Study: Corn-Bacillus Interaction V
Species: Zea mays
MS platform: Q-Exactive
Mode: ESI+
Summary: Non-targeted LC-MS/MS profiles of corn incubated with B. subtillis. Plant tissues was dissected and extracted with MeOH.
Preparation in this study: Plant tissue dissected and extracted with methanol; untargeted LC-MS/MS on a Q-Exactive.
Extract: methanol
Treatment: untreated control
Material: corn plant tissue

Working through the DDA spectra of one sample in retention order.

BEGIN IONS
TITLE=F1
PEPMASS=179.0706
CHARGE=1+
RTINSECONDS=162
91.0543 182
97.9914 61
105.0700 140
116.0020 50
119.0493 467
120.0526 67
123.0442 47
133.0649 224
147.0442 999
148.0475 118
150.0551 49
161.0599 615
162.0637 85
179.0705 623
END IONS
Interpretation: Neutral formula C10H10O3 ([M+H]+); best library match Coniferyl aldehyde, SMILES COc1cc(C=CC=O)ccc1O.
Assigned peaks: 179.0705: precursor | 161.0599: C10H9O2+ | 147.0442: C9H7O2+ coumaroyl acylium | 133.0649: C9H9O+ | 123.0442: C7H7O2+ (piece *c1ccc(O)c(OC)c1) | 119.0493: C8H7O+ | 105.0700: C8H9+ | 91.0543: C7H7+ benzyl/tropylium

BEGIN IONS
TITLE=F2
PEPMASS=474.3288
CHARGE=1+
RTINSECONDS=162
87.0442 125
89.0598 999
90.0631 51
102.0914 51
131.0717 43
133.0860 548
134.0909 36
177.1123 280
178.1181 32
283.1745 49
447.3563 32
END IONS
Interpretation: Ion C21H48NO10+, likely [M+NH4]+ of C21H44O10; structure open. Likely class: Organooxygen compounds. Confidence 0.94.
Assigned peaks: 283.1745: C12H27O7+ | 177.1123: C8H17O4+ | 133.0860: C6H13O3+ | 89.0598: C4H9O2+ | 87.0442: C4H7O2+
Chance of each structure for C21H44O10 [M+NH4]+: CCOCCOCCOCCOCCOCCOCCOCCOCCOCCOC: 0.12 | other: 0.88

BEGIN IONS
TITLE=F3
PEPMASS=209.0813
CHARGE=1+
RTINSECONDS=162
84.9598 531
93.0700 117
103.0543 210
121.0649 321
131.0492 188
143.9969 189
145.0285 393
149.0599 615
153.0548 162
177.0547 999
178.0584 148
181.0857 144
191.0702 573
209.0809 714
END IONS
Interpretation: Formula C11H12O4, ion [M+H]+. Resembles Sinapaldehyde (COc1cc(C=CC=O)cc(OC)c1O) but not peak for peak; possibly an isomer.
Assigned peaks: 209.0809: precursor | 191.0702: C11H11O3+ | 177.0547: C10H9O3+ | 153.0548: C8H9O3+ | 149.0599: C9H9O2+ | 145.0285: C9H5O2+ | 131.0492: C9H7O+ | 121.0649: C8H9O+ | 103.0543: C8H7+ | 93.0700: C7H9+

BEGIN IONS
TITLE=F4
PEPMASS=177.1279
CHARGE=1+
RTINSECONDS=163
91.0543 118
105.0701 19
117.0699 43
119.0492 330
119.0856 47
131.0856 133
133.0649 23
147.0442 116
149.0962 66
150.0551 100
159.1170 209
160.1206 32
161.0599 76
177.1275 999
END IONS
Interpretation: The ion is C12H17O+. Confidence 0.99.
Assigned peaks: 177.1275: precursor | 159.1170: C12H15+ | 149.0962: C10H13O+ | 133.0649: C9H9O+ | 131.0856: C10H11+ | 119.0856: C9H11+ | 119.0492: C8H7O+ | 117.0699: C9H9+ | 105.0701: C8H9+ | 91.0543: C7H7+

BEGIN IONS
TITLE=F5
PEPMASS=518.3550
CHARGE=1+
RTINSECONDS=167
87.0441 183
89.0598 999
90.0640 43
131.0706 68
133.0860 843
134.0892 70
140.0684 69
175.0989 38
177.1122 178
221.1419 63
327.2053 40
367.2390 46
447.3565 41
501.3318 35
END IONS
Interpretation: Ion C23H52NO11+, likely [M+NH4]+ of C23H48O11; structure open. Confidence 0.94.
Assigned peaks: 177.1122: C8H17O4+ | 133.0860: C6H13O3+ | 131.0706: C6H11O3+ | 89.0598: C4H9O2+ | 87.0441: C4H7O2+
